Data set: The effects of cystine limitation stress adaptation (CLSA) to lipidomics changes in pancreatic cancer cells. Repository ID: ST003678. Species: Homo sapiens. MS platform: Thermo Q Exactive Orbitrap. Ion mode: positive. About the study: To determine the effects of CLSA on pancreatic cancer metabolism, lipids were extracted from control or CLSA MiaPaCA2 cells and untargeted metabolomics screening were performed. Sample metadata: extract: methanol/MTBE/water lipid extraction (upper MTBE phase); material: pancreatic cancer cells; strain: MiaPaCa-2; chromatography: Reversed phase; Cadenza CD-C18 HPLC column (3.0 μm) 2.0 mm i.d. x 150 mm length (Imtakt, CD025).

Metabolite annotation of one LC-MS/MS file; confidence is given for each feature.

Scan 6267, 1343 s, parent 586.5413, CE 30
strong (>30%): 551.5042 [C35H67O4+] 313.2736 [C19H37O3+] 95.0861 [C7H11+] 71.0862 [C5H11+]
medium (5-30%): 109.1016 [C8H13+] 102.1282 85.1018 [C6H13+] 83.0862 [C6H11+] 81.0705 [C6H9+] 57.0707 [C4H9+]
-> Ion formula C35H72NO5+; adduct and structure open. Class: Glycerolipids.

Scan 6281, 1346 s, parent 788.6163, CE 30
strong (>30%): 184.0734 [C5H15NO4P+]
medium (5-30%): 86.0970 [C5H12N+]
-> Lipid: PC 36:1 (C44H86NO8P, [M+H]+).

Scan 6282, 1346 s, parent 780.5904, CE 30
strong (>30%): 389.3049 [C25H41O3+] 95.0860 [C7H11+] 93.0704 [C7H9+] 81.0705 [C6H9+] 67.0550 [C5H7+]
medium (5-30%): 392.2923 [C20H43NO4P+] 294.3155 [C20H40N+] 121.1014 [C9H13+] 107.0859 [C8H11+] 79.0549 [C6H7+]
-> Ion formula C45H83NO7P+; adduct and structure open. Class: Glycerophospholipids.

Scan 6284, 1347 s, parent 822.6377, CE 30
strong (>30%): 184.0734 [C5H15NO4P+]
medium (5-30%): 86.0970 [C5H12N+]
weak (<5%): 125.0000
-> Likely formula C48H88NO7P ([M+H]+, ion C48H89NO7P+). Class: Glycerophospholipids.

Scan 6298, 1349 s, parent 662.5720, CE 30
strong (>30%): 341.3050 [C21H41O3+] 57.0707
medium (5-30%): 269.2262 [C20H29+] 203.1795 [C15H23+] 133.1013 [C10H13+] 119.0858 [C9H11+] 95.0860 [C7H11+] 85.1018 81.0705 71.0863
-> Level 3: C41H72O5 | [M+NH4]+ | DG 18:0_20:4 or isomer.

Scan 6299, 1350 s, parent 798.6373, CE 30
strong (>30%): 184.0734 [C5H15NO4P+]
medium (5-30%): 86.0971 [C5H12N+]
weak (<5%): 95.0860
-> Lipid: PC O-38:3 (C46H88NO7P, [M+H]+).

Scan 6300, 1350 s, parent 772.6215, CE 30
strong (>30%): 184.0734 [C5H15NO4P+]
medium (5-30%): 86.0970 [C5H12N+]
weak (<5%): 631.5663 125.0000 109.1016 102.1282 95.0861 81.0706
-> ether phosphatidylcholine; PC O-36:2; C44H86NO7P; [M+H]+. Only the total of carbons and double bonds is known.

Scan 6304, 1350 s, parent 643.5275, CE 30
strong (>30%): 643.5272 [C39H72NaO5+ precursor] 339.2892 [C21H39O3+]
medium (5-30%): 361.2706 [C21H38NaO3+] 74.0971
weak (<5%): 305.2448 [C18H34NaO2+] 97.1016 [C7H13+] 83.0862 [C6H11+] 75.1005 69.0706 [C5H9+] 57.0707 [C4H9+]
-> Likely formula C39H72O5 ([M+Na]+, ion C39H72NaO5+). Class: Glycerolipids.

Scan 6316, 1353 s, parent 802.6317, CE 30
strong (>30%): 184.0734 [C5H15NO4P+]
medium (5-30%): 86.0970 [C5H12N+]
weak (<5%): 125.0000
-> Lipid: PC 37:1 (C45H88NO8P, [M+H]+).

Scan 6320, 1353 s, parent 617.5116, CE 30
strong (>30%): 617.5117 [C37H70NaO5+ precursor]
medium (5-30%): 361.2720 [C21H38NaO3+] 339.2894 [C21H39O3+] 313.2738 [C19H37O3+]
weak (<5%): 335.2563 [C19H36NaO3+] 315.2682 [C22H35O+] 102.1281 95.0862 [C7H11+] 85.1018 [C6H13+] 71.0863 [C5H11+]
-> Best ion formula, uncertain: C37H70NaO5+.

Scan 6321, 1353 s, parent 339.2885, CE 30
strong (>30%): 339.2894 [C21H39O3+ precursor] 121.1015 [C9H13+] 109.1016 [C8H13+] 97.1017 [C7H13+] 95.0861 [C7H11+] 83.0862 [C6H11+] 81.0706 [C6H9+] 69.0706 [C5H9+] 67.0550 [C5H7+] 57.0707 [C4H9+]
-> Ion formula C21H39O3+; adduct and structure open. Class: Glycerolipids.

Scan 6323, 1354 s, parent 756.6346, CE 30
strong (>30%): 264.2685 [C18H34N+]
medium (5-30%): 282.2792 [C18H36NO+] 252.2686 [C17H34N+] 236.2372 [C16H30N+] 85.1018 [C6H13+] 71.0863 [C5H11+] 57.0707 [C4H9+] 57.0344 [C3H5O+]
weak (<5%): 102.1281 95.0860
-> Lipid: HexCer 18:1;O2/20:0 (C44H85NO8, [M+H]+). Double-bond positions are not determined.

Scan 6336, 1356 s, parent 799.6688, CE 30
strong (>30%): 184.0733 [C5H15NO4P+]
medium (5-30%): 86.0970 [C5H12N+]
weak (<5%): 124.9999
-> Level 3: SM 41:2;O2 | C46H91N2O6P | [M+H]+. Only the total of carbons and double bonds is known.

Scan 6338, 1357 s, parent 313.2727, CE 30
strong (>30%): 313.2737 [C19H37O3+ precursor] 109.1016 [C8H13+] 95.0861 [C7H11+] 85.1018 [C6H13+] 83.0862 [C6H11+] 81.0705 [C6H9+] 71.0863 [C5H11+] 57.0707 [C4H9+]
medium (5-30%): 69.0706 [C5H9+] 57.0344 [C3H5O+]
-> Ion formula C19H37O3+; adduct and structure open. Class: Glycerolipids. Possibly formed in the source. Co-elutes with 6320, which gives this ion as a fragment: possibly formed in the source.

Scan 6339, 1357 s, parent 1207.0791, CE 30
strong (>30%): 577.5193 339.2894 [C21H39O3+] 313.2737 [C19H37O3+]
medium (5-30%): 265.2527 [C18H33O+] 123.1171 [C9H15+] 109.1015 [C8H13+] 97.1017 [C7H13+] 95.0861 [C7H11+]
weak (<5%): 239.2370 [C16H31O+] 135.1169 [C10H15+]
-> Best ion formula, uncertain: C74H144NO10+.

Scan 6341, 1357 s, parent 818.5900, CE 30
strong (>30%): 633.5819 [C41H77O4+] 109.1016 [C8H13+] 97.1017 [C7H13+] 95.0861 [C7H11+] 85.1018 [C6H13+] 83.0862 [C6H11+] 81.0705 [C6H9+] 71.0863 [C5H11+] 69.0706 [C5H9+] 57.0707 [C4H9+]
-> Lipid: PS 38:1 (C44H84NO10P, [M+H]+).

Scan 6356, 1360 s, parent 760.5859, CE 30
strong (>30%): 184.0735 [C5H15NO4P+]
medium (5-30%): 619.5663 [C40H75O4+] 109.1016 [C8H13+] 97.1017 [C7H13+] 95.0861 [C7H11+] 86.0971 [C5H12N+] 83.0862 [C6H11+] 81.0706 [C6H9+]
weak (<5%): 71.0863 69.0706 [C5H9+]
-> Ion formula C42H83NO8P+; adduct and structure open. Class: Glycerophospholipids.

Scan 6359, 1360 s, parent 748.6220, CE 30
strong (>30%): 184.0735 [C5H15NO4P+]
medium (5-30%): 102.1282 [C6H16N+]
weak (<5%): 86.0970 [C5H12N+] 85.1018
-> [M+H]+ of PC O-34:0, C42H86NO7P (rule-based lipid annotation).

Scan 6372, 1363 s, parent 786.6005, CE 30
strong (>30%): 184.0734 [C5H15NO4P+]
medium (5-30%): 645.5815 [C42H77O4+] 109.1016 [C8H13+] 97.1017 [C7H13+] 95.0861 [C7H11+] 83.0862 [C6H11+] 81.0706 [C6H9+] 69.0706 [C5H9+] 67.0550 [C5H7+] 57.0708 [C4H9+]
-> Ion formula C44H85NO8P+; adduct and structure open. Class: Glycerophospholipids.

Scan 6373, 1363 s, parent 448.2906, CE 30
strong (>30%): 102.1282 88.1127 74.0971
medium (5-30%): 85.1018 [C6H13+] 60.0816
weak (<5%): 123.0807 113.0599 99.0444 [C5H7O2+] 97.0652 71.0862 [C5H11+]
-> The ion is best explained as C22H42NO8+.
